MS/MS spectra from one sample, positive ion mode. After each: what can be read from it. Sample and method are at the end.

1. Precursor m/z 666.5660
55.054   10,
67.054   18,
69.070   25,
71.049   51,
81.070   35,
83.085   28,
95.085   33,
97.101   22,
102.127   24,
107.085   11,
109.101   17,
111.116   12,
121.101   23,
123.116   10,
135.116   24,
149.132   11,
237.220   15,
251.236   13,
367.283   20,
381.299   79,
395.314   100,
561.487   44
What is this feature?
Main product ions: 395.314 C24H43O4+, 381.299 C23H41O4+. The ion is C40H76NO6+. Likely class: Glycerolipids. tR 1296 s. Collision energy 30.

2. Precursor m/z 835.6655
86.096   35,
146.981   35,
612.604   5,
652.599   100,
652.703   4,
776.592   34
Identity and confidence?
Assigned ions: 652.599 C42H79NNaO2+, 146.981 C2H5NaO4P+, 86.096 C5H12N+. Lipid SM 42:2;O2 (C47H93N2O6P, [M+Na]+); chains and positions are not fixed. tR 1293 s. Collision energy 30.

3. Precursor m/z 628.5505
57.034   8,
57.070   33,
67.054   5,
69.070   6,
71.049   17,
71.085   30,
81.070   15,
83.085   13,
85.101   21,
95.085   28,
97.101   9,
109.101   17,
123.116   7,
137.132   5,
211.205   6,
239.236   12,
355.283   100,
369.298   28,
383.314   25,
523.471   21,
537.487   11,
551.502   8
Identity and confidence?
Ion C37H74NO6+, likely [M+NH4]+ of C37H70O6; structure open. Likely class: Glycerolipids. tR 1320 s. Collision energy 30.

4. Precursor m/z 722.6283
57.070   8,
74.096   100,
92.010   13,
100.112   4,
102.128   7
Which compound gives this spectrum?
Ion formula probably C44H84NO6+. Another ion of the same compound would help confirm this. tR 1295 s. Collision energy 30.

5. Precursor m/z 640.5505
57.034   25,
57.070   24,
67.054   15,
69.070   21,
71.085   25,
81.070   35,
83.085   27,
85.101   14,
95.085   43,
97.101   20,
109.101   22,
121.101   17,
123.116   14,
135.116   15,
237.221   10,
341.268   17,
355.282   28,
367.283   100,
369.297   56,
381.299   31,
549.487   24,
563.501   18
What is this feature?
Fragments: 367.283 C22H39O4+, 95.085 C7H11+, 81.070 C6H9+. Ion formula probably C38H74NO6+. tR 1300 s. Collision energy 30.

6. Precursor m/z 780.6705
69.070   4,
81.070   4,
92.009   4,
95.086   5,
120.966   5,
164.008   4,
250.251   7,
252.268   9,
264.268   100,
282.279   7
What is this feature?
Fragments: 282.279 C18H36NO+, 264.268 C18H34N+, 252.268 C17H34N+, 250.251 C17H32N+, 95.086 C7H11+, 81.070 C6H9+. Ion C47H90NO7+, likely [M+H-H2O]+ of C47H91NO8; structure open. Likely class: Sphingolipids. tR 1324 s. Collision energy 30.

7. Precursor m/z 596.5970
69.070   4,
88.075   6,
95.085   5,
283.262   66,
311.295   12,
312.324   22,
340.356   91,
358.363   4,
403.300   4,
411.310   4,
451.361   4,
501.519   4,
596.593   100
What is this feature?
Assigned ions: 340.356 C22H46NO+, 311.295 C20H39O2+, 283.262 C18H35O2+. The ion is C38H78NO3+. tR 1298 s. Collision energy 30.

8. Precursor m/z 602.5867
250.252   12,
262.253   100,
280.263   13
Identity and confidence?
Fragments: 280.263 C18H34NO+, 262.253 C18H32N+, 250.252 C17H32N+. The ion is C40H76NO2+. Likely class: Fatty Acyls. tR 1310 s. Collision energy 30.

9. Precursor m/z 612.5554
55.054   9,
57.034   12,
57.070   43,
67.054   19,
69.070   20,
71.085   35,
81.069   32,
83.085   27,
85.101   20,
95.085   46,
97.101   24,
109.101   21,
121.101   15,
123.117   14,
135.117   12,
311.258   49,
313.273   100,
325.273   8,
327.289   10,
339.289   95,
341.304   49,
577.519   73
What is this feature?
Main product ions: 577.519 C37H69O4+, 339.289 C21H39O3+, 313.273 C19H37O3+, 311.258 C19H35O3+. Lipid: DG 34:1 (C37H70O5, [M+NH4]+). Sum composition; the individual chains are not resolved. tR 1298 s. Collision energy 30.

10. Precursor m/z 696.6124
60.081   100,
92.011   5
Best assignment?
Ion formula probably C42H82NO6+. tR 1316 s. Collision energy 30.

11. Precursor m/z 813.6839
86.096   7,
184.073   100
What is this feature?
Peaks explained: 184.073 C5H15NO4P+, 86.096 C5H12N+. Lipid SM 42:2;O2 (C47H93N2O6P, [M+H]+); chains and positions are not fixed. tR 1292 s. Collision energy 30.

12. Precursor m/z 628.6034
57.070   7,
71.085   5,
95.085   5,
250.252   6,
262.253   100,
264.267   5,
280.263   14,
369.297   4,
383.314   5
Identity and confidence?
Fragment formulas: 280.263 C18H34NO+, 262.253 C18H32N+, 250.252 C17H32N+, 95.085 C7H11+, 71.085 C5H11+, 57.070 C4H9+. The ion is C42H78NO2+. tR 1310 s. Collision energy 30.

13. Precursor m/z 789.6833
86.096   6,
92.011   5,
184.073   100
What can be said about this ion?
Peaks explained: 184.073 C5H15NO4P+, 86.096 C5H12N+. Level 3: SM 40:0;O2 | C45H93N2O6P | [M+H]+. tR 1309 s. Collision energy 30.

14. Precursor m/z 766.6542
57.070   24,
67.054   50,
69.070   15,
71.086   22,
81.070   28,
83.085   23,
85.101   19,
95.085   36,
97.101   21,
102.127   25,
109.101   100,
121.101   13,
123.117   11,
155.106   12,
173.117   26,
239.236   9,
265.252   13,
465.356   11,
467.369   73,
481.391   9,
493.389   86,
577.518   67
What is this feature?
Fragment formulas: 577.518 C37H69O4+, 493.389 C30H53O5+, 109.101 C8H13+. The ion is C46H88NO7+. Likely class: Glycerolipids. tR 1317 s. Collision energy 30.

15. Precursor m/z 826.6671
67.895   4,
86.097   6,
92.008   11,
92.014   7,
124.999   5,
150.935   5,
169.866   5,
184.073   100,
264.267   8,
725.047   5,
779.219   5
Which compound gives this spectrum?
ether phosphatidylcholine; PC O-40:3; C48H92NO7P; [M+H]+. tR 1289 s. Collision energy 30.

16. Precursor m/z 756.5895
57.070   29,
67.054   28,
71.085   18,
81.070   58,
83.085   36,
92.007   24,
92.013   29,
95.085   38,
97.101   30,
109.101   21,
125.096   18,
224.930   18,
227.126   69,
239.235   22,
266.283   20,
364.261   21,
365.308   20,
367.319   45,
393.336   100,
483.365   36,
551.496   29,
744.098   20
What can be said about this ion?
Main product ions: 393.336 C25H45O3+, 81.070 C6H9+. Lipid PE O-38:3 (C43H82NO7P, [M+H]+); chains and positions are not fixed. tR 1290 s. Collision energy 30.

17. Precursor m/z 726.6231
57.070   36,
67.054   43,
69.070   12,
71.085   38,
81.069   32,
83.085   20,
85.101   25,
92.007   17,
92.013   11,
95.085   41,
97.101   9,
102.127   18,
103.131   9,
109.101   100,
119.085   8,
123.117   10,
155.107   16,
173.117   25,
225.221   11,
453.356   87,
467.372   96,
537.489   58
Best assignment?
Peaks explained: 467.372 C28H51O5+, 109.101 C8H13+. Ion formula probably C43H84NO7+. tR 1295 s. Collision energy 30.

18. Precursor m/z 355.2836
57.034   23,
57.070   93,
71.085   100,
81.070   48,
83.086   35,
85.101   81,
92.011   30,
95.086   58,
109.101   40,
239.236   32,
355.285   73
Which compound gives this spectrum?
The ion is C21H39O4+. Possibly formed in the source. tR 1321 s. Collision energy 30.

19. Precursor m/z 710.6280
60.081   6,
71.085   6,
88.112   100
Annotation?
Precursor ion composition C43H84NO6+; no structure assigned. tR 1295 s. Collision energy 30.

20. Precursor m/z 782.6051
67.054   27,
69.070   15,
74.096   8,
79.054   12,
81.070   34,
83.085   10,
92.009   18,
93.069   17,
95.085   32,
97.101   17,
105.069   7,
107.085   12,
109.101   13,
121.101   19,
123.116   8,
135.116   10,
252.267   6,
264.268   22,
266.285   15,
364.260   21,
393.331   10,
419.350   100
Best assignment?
Fragments: 419.350 C27H47O3+, 81.070 C6H9+. The ion is C45H85NO7P+. Likely class: Glycerophospholipids. tR 1294 s. Collision energy 30.

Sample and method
Species: Mus musculus
MS platform: Thermo Q Exactive Orbitrap
Preparation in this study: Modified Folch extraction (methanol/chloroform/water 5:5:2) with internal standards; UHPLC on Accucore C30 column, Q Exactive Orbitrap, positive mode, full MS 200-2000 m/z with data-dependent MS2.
Sample metadata: dose: 100 uM; genotype: wild type; strain: 3T3-L1; time: 96 h; material: differentiated adipocytes (cultured cells); treatment: odd-chain fatty acid mix (FA 15:0, FA 17:0)
Data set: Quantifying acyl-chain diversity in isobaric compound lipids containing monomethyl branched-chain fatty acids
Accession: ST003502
